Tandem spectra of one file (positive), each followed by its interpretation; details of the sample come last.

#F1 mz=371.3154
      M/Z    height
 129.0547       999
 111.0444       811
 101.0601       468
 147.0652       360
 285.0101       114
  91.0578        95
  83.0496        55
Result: Level 2: Di(2-ethylhexyl) adipate | C22H42O4 | [M+H]+ | C(CC)(CCCC)COC(=O)CCCCC(=O)OCC(CC)CCCC. Compound class: Lipids and lipid-like molecules / Fatty Acyls. Retention 8.1 min.
Fragment ions: m/z 147.0652 C6H11O4+; m/z 129.0547 C6H9O3+; m/z 111.0444 C6H7O2+; m/z 101.0601 C5H9O2+; m/z 83.0496 C5H7O+

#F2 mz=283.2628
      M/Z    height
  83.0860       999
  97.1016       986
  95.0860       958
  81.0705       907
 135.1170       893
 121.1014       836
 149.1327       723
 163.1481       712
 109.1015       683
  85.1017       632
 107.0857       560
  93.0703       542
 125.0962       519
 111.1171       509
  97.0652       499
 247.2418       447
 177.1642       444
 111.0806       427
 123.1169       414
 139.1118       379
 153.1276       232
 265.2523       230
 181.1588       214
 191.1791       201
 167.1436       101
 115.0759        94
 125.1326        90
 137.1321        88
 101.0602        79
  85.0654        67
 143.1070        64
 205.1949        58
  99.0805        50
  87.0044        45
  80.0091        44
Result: Tentative: FA 18:1 (C18H34O2, [M+H]+). The chain is known only by its carbons and double bonds. Compound class: fatty acid. Retention 6.4 min.
Fragment ions: m/z 265.2523 C18H33O+; m/z 247.2418 C18H31+; m/z 167.1436 C11H19O+; m/z 149.1327 C11H17+; m/z 139.1118 C9H15O+; m/z 137.1321 C10H17+; m/z 135.1170 C10H15+; m/z 125.0962 C8H13O+; m/z 123.1169 C9H15+; m/z 121.1014 C9H13+; m/z 111.1171 C8H15+; m/z 111.0806 C7H11O+; m/z 109.1015 C8H13+; m/z 107.0857 C8H11+; m/z 99.0805 C6H11O+; m/z 97.1016 C7H13+; m/z 97.0652 C6H9O+; m/z 95.0860 C7H11+; m/z 93.0703 C7H9+; m/z 85.1017 C6H13+; m/z 85.0654 C5H9O+; m/z 83.0860 C6H11+; m/z 81.0705 C6H9+

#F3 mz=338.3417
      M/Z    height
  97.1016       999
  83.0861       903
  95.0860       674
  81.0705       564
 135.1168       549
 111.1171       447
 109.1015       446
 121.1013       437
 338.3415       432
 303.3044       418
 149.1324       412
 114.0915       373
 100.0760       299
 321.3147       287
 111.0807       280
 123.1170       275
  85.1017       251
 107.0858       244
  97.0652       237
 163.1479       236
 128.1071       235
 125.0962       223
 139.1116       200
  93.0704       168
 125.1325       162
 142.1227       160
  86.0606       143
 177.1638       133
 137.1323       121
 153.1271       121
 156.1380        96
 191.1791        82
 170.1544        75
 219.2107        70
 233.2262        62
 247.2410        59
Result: Lipid FA 22:1 amide (C22H43NO, [M+H]+), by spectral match. Double-bond position and branching are not determined. Belongs to fatty acid amide. Retention 8.1 min.
Fragment ions: m/z 338.3415 precursor; m/z 321.3147 C22H41O+; m/z 303.3044 C22H39+; m/z 177.1638 C13H21+; m/z 170.1544 C10H20NO+; m/z 163.1479 C12H19+; m/z 156.1380 C9H18NO+; m/z 153.1271 C10H17O+; m/z 149.1324 C11H17+; m/z 142.1227 C8H16NO+; m/z 139.1116 C9H15O+; m/z 137.1323 C10H17+; m/z 135.1168 C10H15+; m/z 128.1071 C7H14NO+; m/z 125.1325 C9H17+; m/z 125.0962 C8H13O+; m/z 123.1170 C9H15+; m/z 121.1013 C9H13+; m/z 114.0915 C6H12NO+; m/z 111.1171 C8H15+; m/z 111.0807 C7H11O+; m/z 109.1015 C8H13+; m/z 107.0858 C8H11+; m/z 100.0760 C5H10NO+; m/z 97.1016 C7H13+; m/z 97.0652 C6H9O+; m/z 95.0860 C7H11+; m/z 93.0704 C7H9+; m/z 86.0606 C4H8NO+; m/z 85.1017 C6H13+; m/z 83.0861 C6H11+; m/z 81.0705 C6H9+

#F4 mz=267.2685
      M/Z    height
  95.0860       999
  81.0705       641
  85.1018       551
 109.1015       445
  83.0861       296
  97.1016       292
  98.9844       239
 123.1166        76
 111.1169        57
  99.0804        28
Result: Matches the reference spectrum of FOH 18:2: C18H34O, ion [M+H]+. Double-bond position and branching are not determined. (fatty alcohol). Retention 7.9 min.
Fragment ions: m/z 123.1166 C9H15+; m/z 111.1169 C8H15+; m/z 109.1015 C8H13+; m/z 97.1016 C7H13+; m/z 95.0860 C7H11+; m/z 85.1018 C6H13+; m/z 83.0861 C6H11+; m/z 81.0705 C6H9+

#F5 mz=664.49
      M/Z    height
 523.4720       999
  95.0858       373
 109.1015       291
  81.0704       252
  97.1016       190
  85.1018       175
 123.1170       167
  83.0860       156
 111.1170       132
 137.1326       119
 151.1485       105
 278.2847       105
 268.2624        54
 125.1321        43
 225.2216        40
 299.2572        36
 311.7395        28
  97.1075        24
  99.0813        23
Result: Level 3: PE 30:0 | C35H70NO8P | [M+H]+. Sum composition; the individual chains are not resolved. Retention 7.9 min.
Fragment ions: m/z 523.4720 C33H63O4+; m/z 278.2847 C19H36N+; m/z 151.1485 C11H19+; m/z 137.1326 C10H17+; m/z 125.1321 C9H17+; m/z 123.1170 C9H15+; m/z 111.1170 C8H15+; m/z 109.1015 C8H13+; m/z 97.1016 C7H13+; m/z 95.0858 C7H11+; m/z 85.1018 C6H13+; m/z 83.0860 C6H11+; m/z 81.0704 C6H9+

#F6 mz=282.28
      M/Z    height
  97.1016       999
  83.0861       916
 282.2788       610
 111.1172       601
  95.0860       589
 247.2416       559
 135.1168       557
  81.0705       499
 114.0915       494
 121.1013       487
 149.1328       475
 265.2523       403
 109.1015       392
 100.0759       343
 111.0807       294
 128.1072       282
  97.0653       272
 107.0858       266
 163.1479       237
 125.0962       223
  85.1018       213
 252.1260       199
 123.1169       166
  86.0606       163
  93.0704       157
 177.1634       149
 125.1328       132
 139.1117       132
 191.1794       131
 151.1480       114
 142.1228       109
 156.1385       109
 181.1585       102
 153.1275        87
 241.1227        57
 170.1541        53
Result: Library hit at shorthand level: FA 18:1 amide | C18H35NO | [M+H]+. (fatty acid amide). Retention 7.0 min.
Fragment ions: m/z 282.2788 precursor; m/z 265.2523 C18H33O+; m/z 247.2416 C18H31+; m/z 181.1585 C12H21O+; m/z 170.1541 C10H20NO+; m/z 156.1385 C9H18NO+; m/z 153.1275 C10H17O+; m/z 151.1480 C11H19+; m/z 149.1328 C11H17+; m/z 142.1228 C8H16NO+; m/z 139.1117 C9H15O+; m/z 135.1168 C10H15+; m/z 128.1072 C7H14NO+; m/z 125.1328 C9H17+; m/z 125.0962 C8H13O+; m/z 123.1169 C9H15+; m/z 121.1013 C9H13+; m/z 114.0915 C6H12NO+; m/z 111.1172 C8H15+; m/z 111.0807 C7H11O+; m/z 109.1015 C8H13+; m/z 107.0858 C8H11+; m/z 100.0759 C5H10NO+; m/z 97.1016 C7H13+; m/z 97.0653 C6H9O+; m/z 95.0860 C7H11+; m/z 93.0704 C7H9+; m/z 86.0606 C4H8NO+; m/z 85.1018 C6H13+; m/z 83.0861 C6H11+; m/z 81.0705 C6H9+

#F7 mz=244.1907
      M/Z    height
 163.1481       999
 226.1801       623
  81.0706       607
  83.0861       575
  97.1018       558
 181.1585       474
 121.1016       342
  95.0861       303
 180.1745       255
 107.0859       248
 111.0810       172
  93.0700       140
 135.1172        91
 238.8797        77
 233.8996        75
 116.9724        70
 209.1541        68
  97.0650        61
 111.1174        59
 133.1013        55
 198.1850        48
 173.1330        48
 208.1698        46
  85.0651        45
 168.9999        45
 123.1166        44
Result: Tentative: N-Undecanoylglycine (C13H25NO3, [M+H]+), CCCCCCCCCCC(=O)NCC(=O)O, or a close isomer. Chain isomers are possible. Belongs to Organic acids and derivatives / Carboxylic acids and derivatives. Retention 7.5 min.
Fragment ions: m/z 226.1801 C13H24NO2+; m/z 198.1850 C12H24NO+; m/z 181.1585 C12H21O+; m/z 180.1745 C12H22N+; m/z 173.1330 C13H17+; m/z 163.1481 C12H19+; m/z 121.1016 C9H13+; m/z 111.0810 C7H11O+; m/z 107.0859 C8H11+; m/z 97.1018 C7H13+; m/z 95.0861 C7H11+; m/z 83.0861 C6H11+; m/z 81.0706 C6H9+

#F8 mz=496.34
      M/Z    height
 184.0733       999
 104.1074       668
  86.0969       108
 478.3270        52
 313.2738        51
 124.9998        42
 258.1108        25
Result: Lipid: LPC 16:0 (C24H50NO7P, [M+H]+). Retention 5.8 min.
Fragment ions: m/z 313.2738 C19H37O3+; m/z 184.0733 C5H15NO4P+; m/z 124.9998 C2H6O4P+; m/z 104.1074 C5H14NO+; m/z 86.0969 C5H12N+

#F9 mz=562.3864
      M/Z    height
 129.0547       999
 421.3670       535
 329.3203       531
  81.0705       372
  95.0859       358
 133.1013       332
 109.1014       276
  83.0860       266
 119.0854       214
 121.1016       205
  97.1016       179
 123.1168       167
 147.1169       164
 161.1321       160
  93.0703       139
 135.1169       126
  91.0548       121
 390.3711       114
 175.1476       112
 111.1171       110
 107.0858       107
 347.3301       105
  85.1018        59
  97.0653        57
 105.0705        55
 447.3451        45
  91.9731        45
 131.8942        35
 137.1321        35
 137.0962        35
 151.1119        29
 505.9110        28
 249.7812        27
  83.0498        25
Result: LPE 24:2, C29H56NO7P, [M+H]+; lysophosphatidylethanolamine by its class-specific fragments. Retention 7.1 min.
Fragment ions: m/z 421.3670 C27H49O3+; m/z 347.3301 C24H43O+; m/z 329.3203 C24H41+; m/z 175.1476 C13H19+; m/z 161.1321 C12H17+; m/z 147.1169 C11H15+; m/z 135.1169 C10H15+; m/z 133.1013 C10H13+; m/z 129.0547 C6H9O3+; m/z 123.1168 C9H15+; m/z 121.1016 C9H13+; m/z 119.0854 C9H11+; m/z 111.1171 C8H15+; m/z 109.1014 C8H13+; m/z 107.0858 C8H11+; m/z 105.0705 C8H9+; m/z 97.1016 C7H13+; m/z 97.0653 C6H9O+; m/z 95.0859 C7H11+; m/z 93.0703 C7H9+; m/z 91.0548 C7H7+; m/z 85.1018 C6H13+; m/z 83.0860 C6H11+; m/z 81.0705 C6H9+

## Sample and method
Instrument: Q Exactive
Preparation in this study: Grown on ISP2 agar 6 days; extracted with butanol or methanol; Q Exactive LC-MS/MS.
Medium: ISP2 agar
Strain: J1074
Run type: medium control
Time: 6 days
Title: Streptomyces albus J1074
MassIVE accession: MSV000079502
